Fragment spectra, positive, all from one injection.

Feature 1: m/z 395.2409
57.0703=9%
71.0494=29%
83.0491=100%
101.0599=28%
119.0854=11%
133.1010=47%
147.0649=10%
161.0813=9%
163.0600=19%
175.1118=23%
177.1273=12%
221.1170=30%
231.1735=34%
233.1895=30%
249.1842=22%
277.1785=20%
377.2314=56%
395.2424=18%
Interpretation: The ion is C22H35O6+. Confidence 0.97. Retention 5.4 min.
Assigned peaks: 57.0703 C4H9+ | 71.0494 C4H7O+ | 83.0491 C5H7O+ | 101.0599 C5H9O2+ | 119.0854 C9H11+ | 133.1010 C10H13+ | 147.0649 C6H11O4+ | 161.0813 C7H13O4+ | 163.0600 C6H11O5+ | 175.1118 C12H15O+ | 177.1273 C12H17O+ | 221.1170 C13H17O3+ (C9H18O3 lost) | 231.1735 C16H23O+ (C6H12O5 lost) | 233.1895 C16H25O+ (C6H10O5 lost) | 249.1842 C16H25O2+ (C6H10O4 lost) | 377.2314 C22H33O5+ (H2O lost) | 395.2424 precursor

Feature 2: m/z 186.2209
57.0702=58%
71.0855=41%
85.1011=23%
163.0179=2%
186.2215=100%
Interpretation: The ion is C12H28N+. Confidence 1.00. Retention 5.4 min.
Assigned peaks: 57.0702 C4H9+ (C8H19N lost) | 71.0855 C5H11+ (C7H17N lost) | 85.1011 C6H13+ (C6H15N lost) | 186.2215 precursor

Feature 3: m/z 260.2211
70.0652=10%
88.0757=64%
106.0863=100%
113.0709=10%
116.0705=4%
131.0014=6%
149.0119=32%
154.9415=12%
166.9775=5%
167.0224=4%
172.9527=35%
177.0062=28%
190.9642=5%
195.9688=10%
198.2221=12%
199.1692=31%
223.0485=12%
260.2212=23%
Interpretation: Likely formula C14H29NO3 ([M+H]+, ion C14H30NO3+). Confidence 0.96. Retention 5.4 min.
Assigned peaks: 70.0652 C4H8N+ (C10H22O3 lost) | 88.0757 C4H10NO+ (C10H20O2 lost) | 106.0863 C4H12NO2+ (C10H18O lost) | 116.0705 C5H10NO2+ (C9H20O lost) | 198.2221 C13H28N+ (CH2O3 lost) | 199.1692 C12H23O2+ (C2H7NO lost) | 260.2212 precursor
Candidates for C14H29NO3 [M+H]+, with the chance of each: N,N-bis(2-hydroxyethyl)decanamide, CCCCCCCCCC(=O)N(CCO)CCO: 30% | not listed: 70%

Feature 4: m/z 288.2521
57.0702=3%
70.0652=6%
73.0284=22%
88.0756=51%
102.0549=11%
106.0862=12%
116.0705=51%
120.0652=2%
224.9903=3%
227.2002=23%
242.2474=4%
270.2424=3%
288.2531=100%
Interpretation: Likely formula C16H33NO3 ([M+H]+, ion C16H34NO3+). Confidence 0.86. Retention 5.5 min.
Assigned peaks: 57.0702 C4H9+ | 70.0652 C4H8N+ | 73.0284 C3H5O2+ | 88.0756 C4H10NO+ | 102.0549 C4H8NO2+ (C12H26O lost) | 106.0862 C4H12NO2+ (C12H22O lost) | 116.0705 C5H10NO2+ (C11H24O lost) | 120.0652 C4H10NO3+ (C12H24 lost) | 227.2002 C14H27O2+ (C2H7NO lost) | 242.2474 C15H32NO+ (CH2O2 lost) | 270.2424 C16H32NO2+ (H2O lost) | 288.2531 precursor

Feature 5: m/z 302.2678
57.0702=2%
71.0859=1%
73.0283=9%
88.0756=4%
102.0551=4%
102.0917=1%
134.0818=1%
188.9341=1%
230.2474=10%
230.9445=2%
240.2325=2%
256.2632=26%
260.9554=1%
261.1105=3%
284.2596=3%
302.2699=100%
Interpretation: Likely formula C17H35NO3 ([M+H]+, ion C17H36NO3+). Confidence 0.72. Retention 5.5 min.
Assigned peaks: 57.0702 C4H9+ | 71.0859 C5H11+ | 73.0283 C3H5O2+ | 88.0756 C4H10NO+ | 102.0551 C4H8NO2+ | 102.0917 C5H12NO+ | 134.0818 C5H12NO3+ (C12H24 lost) | 230.2474 C14H32NO+ (C3H4O2 lost) | 240.2325 C15H30NO+ (C2H6O2 lost) | 256.2632 C16H34NO+ (CH2O2 lost) | 302.2699 precursor

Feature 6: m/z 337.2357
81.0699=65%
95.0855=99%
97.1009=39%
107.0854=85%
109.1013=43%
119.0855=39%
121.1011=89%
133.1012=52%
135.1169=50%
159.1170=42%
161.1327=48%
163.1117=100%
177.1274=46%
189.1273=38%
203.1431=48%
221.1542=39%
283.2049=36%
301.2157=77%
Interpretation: The ion is C20H33O4+. Confidence 1.00. Retention 5.5 min.
Assigned peaks: 81.0699 C6H9+ | 95.0855 C7H11+ | 97.1009 C7H13+ | 107.0854 C8H11+ | 109.1013 C8H13+ | 119.0855 C9H11+ | 121.1011 C9H13+ | 133.1012 C10H13+ | 135.1169 C10H15+ | 159.1170 C12H15+ (C8H18O4 lost) | 161.1327 C12H17+ (C8H16O4 lost) | 163.1117 C11H15O+ (C9H18O3 lost) | 177.1274 C12H17O+ (C8H16O3 lost) | 189.1273 C13H17O+ (C7H16O3 lost) | 203.1431 C14H19O+ (C6H14O3 lost) | 221.1542 C14H21O2+ (C6H12O2 lost) | 283.2049 C20H27O+ (3 H2O lost) | 301.2157 C20H29O2+ (2 H2O lost)

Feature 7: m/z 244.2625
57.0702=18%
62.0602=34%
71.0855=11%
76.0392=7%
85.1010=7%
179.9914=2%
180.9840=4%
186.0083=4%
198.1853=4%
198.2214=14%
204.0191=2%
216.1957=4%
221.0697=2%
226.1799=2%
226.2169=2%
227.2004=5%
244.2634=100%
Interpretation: Likely formula C15H33NO ([M+H]+, ion C15H34NO+). Confidence 0.98. Retention 5.5 min.
Assigned peaks: 57.0702 C4H9+ (C11H25NO lost) | 62.0602 C2H8NO+ (C13H26 lost) | 71.0855 C5H11+ (C10H23NO lost) | 85.1010 C6H13+ (C9H21NO lost) | 198.2214 C13H28N+ (C2H6O lost) | 244.2634 precursor
Candidates for C15H33NO [M+H]+, with the chance of each: 2-(tridecan-2-ylamino)ethanol, CCCCCCCCCCCC(C)NCCO: 49% | 2-tridecoxyethanamine, CCCCCCCCCCCCCOCCN: 4% | 1-(tridecan-2-ylamino)ethanol, CCCCCCCCCCCC(C)NC(C)O: 3% | not listed: 44%

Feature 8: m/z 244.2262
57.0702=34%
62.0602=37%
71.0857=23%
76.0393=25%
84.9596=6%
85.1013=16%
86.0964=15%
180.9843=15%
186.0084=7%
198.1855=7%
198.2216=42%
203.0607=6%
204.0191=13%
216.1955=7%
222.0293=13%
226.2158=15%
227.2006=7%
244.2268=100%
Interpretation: Level 3: NAE 12:0 | C14H29NO2 | [M+H]+. Retention 5.6 min.
Assigned peaks: 57.0702 C4H9+ (C10H21NO2 lost) | 62.0602 C2H8NO+ (C12H22O lost) | 71.0857 C5H11+ (C9H19NO2 lost) | 76.0393 C2H6NO2+ (C12H24 lost) | 85.1013 C6H13+ (C8H17NO2 lost) | 198.1855 C12H24NO+ (C2H6O lost) | 198.2216 C13H28N+ (CH2O2 lost) | 216.1955 C12H26NO2+ (C2H4 lost) | 226.2158 C14H28NO+ (H2O lost) | 227.2006 C14H27O2+ (NH3 lost) | 244.2268 precursor

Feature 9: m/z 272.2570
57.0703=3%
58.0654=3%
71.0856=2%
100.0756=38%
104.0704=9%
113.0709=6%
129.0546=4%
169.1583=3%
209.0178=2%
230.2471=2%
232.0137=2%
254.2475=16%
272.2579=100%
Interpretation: Likely formula C16H33NO2 ([M+H]+, ion C16H34NO2+). Confidence 0.85. Retention 5.6 min.
Assigned peaks: 57.0703 C4H9+ | 58.0654 C3H8N+ | 71.0856 C5H11+ | 100.0756 C5H10NO+ (C11H24O lost) | 104.0704 C4H10NO2+ (C12H24 lost) | 169.1583 C11H21O+ (C5H13NO lost) | 230.2471 C14H32NO+ (C2H2O lost) | 254.2475 C16H32NO+ (H2O lost) | 272.2579 precursor

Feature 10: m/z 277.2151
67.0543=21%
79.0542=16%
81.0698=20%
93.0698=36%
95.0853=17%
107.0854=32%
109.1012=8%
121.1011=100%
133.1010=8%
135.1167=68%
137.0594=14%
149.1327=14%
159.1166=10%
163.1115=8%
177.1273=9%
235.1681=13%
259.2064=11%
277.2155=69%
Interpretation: The ion is C18H29O2+. Confidence 1.00. Retention 5.6 min.
Assigned peaks: 67.0543 C5H7+ | 79.0542 C6H7+ (C12H22O2 lost) | 81.0698 C6H9+ (C12H20O2 lost) | 93.0698 C7H9+ (C11H20O2 lost) | 95.0853 C7H11+ (C11H18O2 lost) | 107.0854 C8H11+ (C10H18O2 lost) | 109.1012 C8H13+ (C10H16O2 lost) | 121.1011 C9H13+ (C9H16O2 lost) | 133.1010 C10H13+ (C8H16O2 lost) | 135.1167 C10H15+ (C8H14O2 lost) | 137.0594 C8H9O2+ (C10H20 lost) | 149.1327 C11H17+ (C7H12O2 lost) | 159.1166 C12H15+ (C6H14O2 lost) | 163.1115 C11H15O+ (C7H14O lost) | 177.1273 C12H17O+ (C6H12O lost) | 235.1681 C15H23O2+ (C3H6 lost) | 259.2064 C18H27O+ (H2O lost) | 277.2155 precursor

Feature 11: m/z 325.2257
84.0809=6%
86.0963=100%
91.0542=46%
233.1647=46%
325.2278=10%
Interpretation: [M]+ of C21H29N2O: Denatonium, CC[N+](CC)(CC(=O)Nc1c(C)cccc1C)Cc1ccccc1. Confidence 0.90. Retention 5.6 min.
Assigned peaks: 84.0809 C5H10N+ | 86.0963 C5H12N+ | 91.0542 C7H7+ benzyl/tropylium | 233.1647 C14H21N2O+ (C7H8 lost) | 325.2278 precursor
Candidates for C21H29N2O [M]+, with the chance of each: Denatonium, CC[N+](CC)(CC(=O)Nc1c(C)cccc1C)Cc1ccccc1: 90% | not listed: 10%

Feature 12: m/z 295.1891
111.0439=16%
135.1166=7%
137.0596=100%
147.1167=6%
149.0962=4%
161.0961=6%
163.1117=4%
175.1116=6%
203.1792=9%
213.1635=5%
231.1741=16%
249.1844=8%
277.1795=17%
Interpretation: The ion is C17H27O4+. Confidence 0.99. Retention 5.6 min.
Assigned peaks: 111.0439 C6H7O2+ (C11H20O2 lost) | 135.1166 C10H15+ (C7H12O4 lost) | 137.0596 C8H9O2+ (C9H18O2 lost) | 147.1167 C11H15+ (C6H12O4 lost) | 149.0962 C10H13O+ (C7H14O3 lost) | 161.0961 C11H13O+ (C6H14O3 lost) | 163.1117 C11H15O+ (C6H12O3 lost) | 175.1116 C12H15O+ (C5H12O3 lost) | 203.1792 C15H23+ (C2H4O4 lost) | 213.1635 C16H21+ (CH6O4 lost) | 231.1741 C16H23O+ (CH2O2 + H2O lost) | 249.1844 C16H25O2+ (CH2O2 lost) | 277.1795 C17H25O3+ (H2O lost)

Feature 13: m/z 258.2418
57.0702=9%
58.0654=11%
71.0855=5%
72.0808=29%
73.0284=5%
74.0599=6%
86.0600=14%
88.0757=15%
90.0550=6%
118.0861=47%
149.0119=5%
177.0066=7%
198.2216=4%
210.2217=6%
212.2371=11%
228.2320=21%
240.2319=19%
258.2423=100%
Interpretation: The ion is C15H32NO2+. Confidence 0.98. Retention 5.6 min.
Assigned peaks: 57.0702 C4H9+ | 58.0654 C3H8N+ | 71.0855 C5H11+ (C10H21NO2 lost) | 72.0808 C4H10N+ (C11H22O2 lost) | 73.0284 C3H5O2+ (C12H27N lost) | 74.0599 C3H8NO+ (C12H24O lost) | 86.0600 C4H8NO+ (C11H24O lost) | 88.0757 C4H10NO+ (C11H22O lost) | 90.0550 C3H8NO2+ (C12H24 lost) | 118.0861 C5H12NO2+ (C10H20 lost) | 198.2216 C13H28N+ (C2H4O2 lost) | 210.2217 C14H28N+ (CH4O2 lost) | 212.2371 C14H30N+ (CH2O2 lost) | 228.2320 C14H30NO+ (CH2O lost) | 240.2319 C15H30NO+ (H2O lost) | 258.2423 precursor

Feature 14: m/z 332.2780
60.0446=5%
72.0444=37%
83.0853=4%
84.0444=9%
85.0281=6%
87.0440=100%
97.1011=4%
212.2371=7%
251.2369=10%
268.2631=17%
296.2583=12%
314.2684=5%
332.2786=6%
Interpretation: The ion is C18H38NO4+. Confidence 0.91. Retention 5.7 min.
Assigned peaks: 60.0446 C2H6NO+ | 72.0444 C3H6NO+ | 83.0853 C6H11+ | 84.0444 C4H6NO+ | 85.0281 C4H5O2+ | 87.0440 C4H7O2+ | 97.1011 C7H13+ | 212.2371 C14H30N+ (C4H8O4 lost) | 251.2369 C17H31O+ (CH7NO3 lost) | 268.2631 C17H34NO+ (CH2O2 + H2O lost) | 296.2583 C18H34NO2+ (2 H2O lost) | 314.2684 C18H36NO3+ (H2O lost) | 332.2786 precursor

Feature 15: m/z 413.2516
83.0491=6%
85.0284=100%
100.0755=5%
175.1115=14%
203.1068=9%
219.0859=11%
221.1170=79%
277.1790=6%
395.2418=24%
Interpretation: Ion formula probably C22H37O7+. Confidence 0.80. Retention 5.7 min.
Assigned peaks: 83.0491 C5H7O+ | 85.0284 C4H5O2+ | 175.1115 C12H15O+ | 203.1068 C13H15O2+ | 219.0859 C9H15O6+ (C13H22O lost) | 221.1170 C13H17O3+ (C9H20O4 lost) | 277.1790 C17H25O3+ (C5H12O4 lost) | 395.2418 C22H35O6+ (H2O lost)

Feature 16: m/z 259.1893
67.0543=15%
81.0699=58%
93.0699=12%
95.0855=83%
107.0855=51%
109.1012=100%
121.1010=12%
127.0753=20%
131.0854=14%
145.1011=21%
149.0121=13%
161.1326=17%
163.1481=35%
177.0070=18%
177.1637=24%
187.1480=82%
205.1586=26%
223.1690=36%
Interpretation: Likely formula C14H26O4 ([M+H]+, ion C14H27O4+). Confidence 0.99. Retention 5.7 min.
Assigned peaks: 67.0543 C5H7+ (C9H20O4 lost) | 81.0699 C6H9+ (C8H18O4 lost) | 93.0699 C7H9+ (C7H18O4 lost) | 95.0855 C7H11+ (C7H16O4 lost) | 107.0855 C8H11+ (C6H16O4 lost) | 109.1012 C8H13+ (C6H14O4 lost) | 121.1010 C9H13+ (C5H14O4 lost) | 127.0753 C7H11O2+ (C7H16O2 lost) | 131.0854 C10H11+ (C4H16O4 lost) | 145.1011 C11H13+ (C3H14O4 lost) | 161.1326 C12H17+ (C2H10O4 lost) | 163.1481 C12H19+ (C2H8O4 lost) | 177.1637 C13H21+ (CH6O4 lost) | 187.1480 C14H19+ (H8O4 lost) | 205.1586 C14H21O+ (3 H2O lost) | 223.1690 C14H23O2+ (2 H2O lost)

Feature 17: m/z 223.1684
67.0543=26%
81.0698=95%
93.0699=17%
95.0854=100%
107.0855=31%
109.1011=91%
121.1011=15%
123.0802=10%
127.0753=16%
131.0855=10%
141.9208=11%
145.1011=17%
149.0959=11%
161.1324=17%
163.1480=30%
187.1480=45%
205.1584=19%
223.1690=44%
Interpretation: The ion is C14H23O2+. Confidence 1.00. Possibly an in-source product of scan 16. Retention 5.7 min.
Assigned peaks: 67.0543 C5H7+ (C9H16O2 lost) | 81.0698 C6H9+ (C8H14O2 lost) | 93.0699 C7H9+ (C7H14O2 lost) | 95.0854 C7H11+ (C7H12O2 lost) | 107.0855 C8H11+ (C6H12O2 lost) | 109.1011 C8H13+ (C6H10O2 lost) | 121.1011 C9H13+ (C5H10O2 lost) | 123.0802 C8H11O+ (C6H12O lost) | 127.0753 C7H11O2+ (C7H12 lost) | 145.1011 C11H13+ (C3H10O2 lost) | 149.0959 C10H13O+ (C4H10O lost) | 161.1324 C12H17+ (C2H6O2 lost) | 163.1480 C12H19+ (C2H4O2 lost) | 187.1480 C14H19+ (2 H2O lost) | 205.1584 C14H21O+ (H2O lost) | 223.1690 precursor

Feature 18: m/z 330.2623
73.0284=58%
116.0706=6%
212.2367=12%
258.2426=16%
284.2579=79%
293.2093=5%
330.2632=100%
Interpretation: The ion is C18H36NO4+. Confidence 0.96. Retention 5.8 min.
Assigned peaks: 73.0284 C3H5O2+ | 116.0706 C5H10NO2+ | 212.2367 C14H30N+ (C4H6O4 lost) | 258.2426 C15H32NO2+ (C3H4O2 lost) | 284.2579 C17H34NO2+ (CH2O2 lost) | 330.2632 precursor

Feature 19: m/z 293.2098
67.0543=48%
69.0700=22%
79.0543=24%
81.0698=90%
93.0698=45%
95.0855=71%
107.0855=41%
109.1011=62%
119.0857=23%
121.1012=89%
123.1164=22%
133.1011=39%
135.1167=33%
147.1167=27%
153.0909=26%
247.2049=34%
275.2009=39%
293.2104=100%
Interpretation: The ion is C18H29O3+. Likely class: Fatty Acyls. Confidence 1.00. Retention 5.8 min.
Assigned peaks: 67.0543 C5H7+ | 69.0700 C5H9+ | 79.0543 C6H7+ | 81.0698 C6H9+ | 93.0698 C7H9+ | 95.0855 C7H11+ (C11H18O3 lost) | 107.0855 C8H11+ (C10H18O3 lost) | 109.1011 C8H13+ (C10H16O3 lost) | 119.0857 C9H11+ (C9H18O3 lost) | 121.1012 C9H13+ (C9H16O3 lost) | 123.1164 C9H15+ (C9H14O3 lost) | 133.1011 C10H13+ (C8H16O3 lost) | 135.1167 C10H15+ (C8H14O3 lost) | 147.1167 C11H15+ (C7H14O3 lost) | 153.0909 C9H13O2+ (C9H16O lost) | 247.2049 C17H27O+ (CH2O2 lost) | 275.2009 C18H27O2+ (H2O lost) | 293.2104 precursor

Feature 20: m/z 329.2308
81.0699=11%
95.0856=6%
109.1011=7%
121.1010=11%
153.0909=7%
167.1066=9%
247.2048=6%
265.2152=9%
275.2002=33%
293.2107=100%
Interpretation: The ion is C18H33O5+. Likely class: Fatty Acyls. Confidence 1.00. Retention 5.8 min.
Assigned peaks: 81.0699 C6H9+ | 95.0856 C7H11+ | 109.1011 C8H13+ | 121.1010 C9H13+ | 153.0909 C9H13O2+ (C9H20O3 lost) | 167.1066 C10H15O2+ (C8H18O3 lost) | 247.2048 C17H27O+ (CH6O4 lost) | 265.2152 C17H29O2+ (CH2O2 + H2O lost) | 275.2002 C18H27O2+ (3 H2O lost) | 293.2107 C18H29O3+ (2 H2O lost)

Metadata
Organism: Hylobates lar
MS platform: Q Exactive
Material: feces
Method: LC-MS/MS, Q Exactive, DDA
Extract: 50% methanol
Dataset: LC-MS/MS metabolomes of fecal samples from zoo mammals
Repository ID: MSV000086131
